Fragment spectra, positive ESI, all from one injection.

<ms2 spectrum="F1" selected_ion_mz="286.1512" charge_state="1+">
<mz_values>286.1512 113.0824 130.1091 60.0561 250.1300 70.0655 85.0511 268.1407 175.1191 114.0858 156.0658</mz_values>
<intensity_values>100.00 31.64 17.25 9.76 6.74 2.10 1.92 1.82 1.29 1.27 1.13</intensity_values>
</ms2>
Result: Likely formula C11H19N5O4 ([M+H]+, ion C11H20N5O4+). Confidence 0.74. tR 20 s.
Peak formulas, by exact mass: 70.0655 C4H8N+ | 113.0824 C4H9N4+ | 175.1191 C6H15N4O2+ | 250.1300 C11H16N5O2+ (loss of 2 H2O) | 268.1407 C11H18N5O3+ (loss of H2O) | 286.1512 C11H20N5O4+ precursor

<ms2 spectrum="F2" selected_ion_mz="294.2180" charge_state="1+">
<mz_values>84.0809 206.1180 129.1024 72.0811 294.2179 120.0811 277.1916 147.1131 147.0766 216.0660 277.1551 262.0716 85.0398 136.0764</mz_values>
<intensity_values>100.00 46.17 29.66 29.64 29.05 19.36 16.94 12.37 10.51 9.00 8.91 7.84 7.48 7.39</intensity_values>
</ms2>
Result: Ion formula C16H28N3O2+; adduct and structure open. Confidence 0.99. tR 25 s.
Peak formulas, by exact mass: 72.0811 C4H10N+ | 84.0809 C5H10N+ | 85.0398 C3H5N2O+ | 120.0811 C8H10N+ | 129.1024 C6H13N2O+ | 136.0764 C8H10NO+ | 147.1131 C6H15N2O2+ | 206.1180 C12H16NO2+ (loss of C4H12N2) | 277.1916 C16H25N2O2+ (loss of NH3) | 294.2179 C16H28N3O2+ precursor

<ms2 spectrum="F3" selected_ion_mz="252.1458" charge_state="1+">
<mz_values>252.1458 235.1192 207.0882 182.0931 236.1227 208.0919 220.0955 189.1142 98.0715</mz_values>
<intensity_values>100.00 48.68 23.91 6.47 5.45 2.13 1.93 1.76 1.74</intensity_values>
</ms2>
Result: Likely formula C11H17N5O2 ([M+H]+, ion C11H18N5O2+). Confidence 0.87. tR 34 s.
Peak formulas, by exact mass: 182.0931 C8H12N3O2+ (loss of C3H6N2) | 207.0882 C9H11N4O2+ (loss of C2H7N) | 235.1192 C11H15N4O2+ (loss of NH3) | 252.1458 C11H18N5O2+ precursor

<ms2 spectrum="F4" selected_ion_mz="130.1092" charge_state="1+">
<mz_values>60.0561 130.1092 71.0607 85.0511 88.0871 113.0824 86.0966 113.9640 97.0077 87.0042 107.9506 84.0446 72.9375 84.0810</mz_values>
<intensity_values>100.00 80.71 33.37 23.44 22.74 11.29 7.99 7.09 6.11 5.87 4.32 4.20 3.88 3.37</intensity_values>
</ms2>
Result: Ion formula C4H12N5+; adduct and structure open. Confidence 1.00. tR 36 s.
Peak formulas, by exact mass: 71.0607 C3H7N2+ (loss of CH5N3) | 88.0871 C3H10N3+ (loss of CH2N2) | 113.0824 C4H9N4+ (loss of NH3) | 130.1092 C4H12N5+ precursor

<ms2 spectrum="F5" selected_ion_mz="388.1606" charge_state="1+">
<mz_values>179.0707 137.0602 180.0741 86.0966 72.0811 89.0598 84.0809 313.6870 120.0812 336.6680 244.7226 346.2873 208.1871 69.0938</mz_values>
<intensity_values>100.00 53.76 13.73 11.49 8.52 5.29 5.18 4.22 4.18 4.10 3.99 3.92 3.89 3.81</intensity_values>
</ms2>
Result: Likely formula C17H22O9 ([M+NH4]+, ion C17H26NO9+). Class: Organooxygen compounds. Confidence 0.97. tR 129 s.
Peak formulas, by exact mass: 89.0598 C4H9O2+ | 137.0602 C8H9O2+ | 179.0707 C10H11O3+

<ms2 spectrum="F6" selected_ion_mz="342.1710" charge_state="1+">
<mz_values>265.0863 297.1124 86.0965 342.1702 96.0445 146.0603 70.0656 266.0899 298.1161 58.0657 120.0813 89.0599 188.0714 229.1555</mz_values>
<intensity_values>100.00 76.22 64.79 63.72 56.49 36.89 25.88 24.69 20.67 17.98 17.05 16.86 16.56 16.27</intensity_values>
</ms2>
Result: Ion formula C20H24NO4+; adduct and structure open. Confidence 0.98. tR 154 s.
Peak formulas, by exact mass: 58.0657 C3H8N+ | 70.0656 C4H8N+ | 86.0965 C5H12N+ | 96.0445 C5H6NO+ | 120.0813 C8H10N+ | 146.0603 C9H8NO+ | 188.0714 C11H10NO2+ | 265.0863 C17H13O3+ (loss of C3H11NO) | 297.1124 C18H17O4+ (loss of C2H7N) | 342.1702 C20H24NO4+ precursor

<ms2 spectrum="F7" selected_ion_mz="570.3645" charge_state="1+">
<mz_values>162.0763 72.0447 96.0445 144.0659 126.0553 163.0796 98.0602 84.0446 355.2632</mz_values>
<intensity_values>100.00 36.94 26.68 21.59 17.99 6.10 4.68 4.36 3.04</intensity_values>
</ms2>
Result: Likely formula C30H51NO9 ([M+H]+, ion C30H52NO9+). Class: Steroids and steroid derivatives. Confidence 0.96. tR 175 s.
Peak formulas, by exact mass: 72.0447 C3H6NO+ | 84.0446 C4H6NO+ | 96.0445 C5H6NO+ | 98.0602 C5H8NO+ | 126.0553 C6H8NO2+ | 144.0659 C6H10NO3+ | 162.0763 C6H12NO4+

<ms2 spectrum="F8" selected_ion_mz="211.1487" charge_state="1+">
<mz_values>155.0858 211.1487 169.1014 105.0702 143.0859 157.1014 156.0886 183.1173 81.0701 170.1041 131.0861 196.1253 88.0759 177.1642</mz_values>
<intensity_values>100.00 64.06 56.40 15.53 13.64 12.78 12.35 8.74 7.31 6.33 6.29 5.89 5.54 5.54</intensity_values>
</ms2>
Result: Ion formula C16H19+; adduct and structure open. Confidence 0.99. tR 181 s.
Chance of each structure for C16H20O [M+H-H2O]+: 13-methyl-4,4-bisnor-8,11,13-podocarpatrien-3-one, Cc1ccc2c(c1)CCC1CC(=O)CCC21C (11%) | not listed (89%)
Peak formulas, by exact mass: 81.0701 C6H9+ | 105.0702 C8H9+ | 131.0861 C10H11+ (loss of C6H8) | 143.0859 C11H11+ (loss of C5H8) | 155.0858 C12H11+ (loss of C4H8) | 157.1014 C12H13+ (loss of C4H6) | 169.1014 C13H13+ (loss of C3H6) | 183.1173 C14H15+ (loss of C2H4) | 211.1487 C16H19+ precursor

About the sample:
Sample origin: Homo sapiens
Instrument: Q Exactive
Study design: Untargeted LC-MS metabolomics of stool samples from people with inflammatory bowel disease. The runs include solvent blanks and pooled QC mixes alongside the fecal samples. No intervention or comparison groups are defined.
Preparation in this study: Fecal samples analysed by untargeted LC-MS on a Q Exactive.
Material: feces
Clinical group: inflammatory bowel disease
Study: IBD Stool Samples Metabolomics
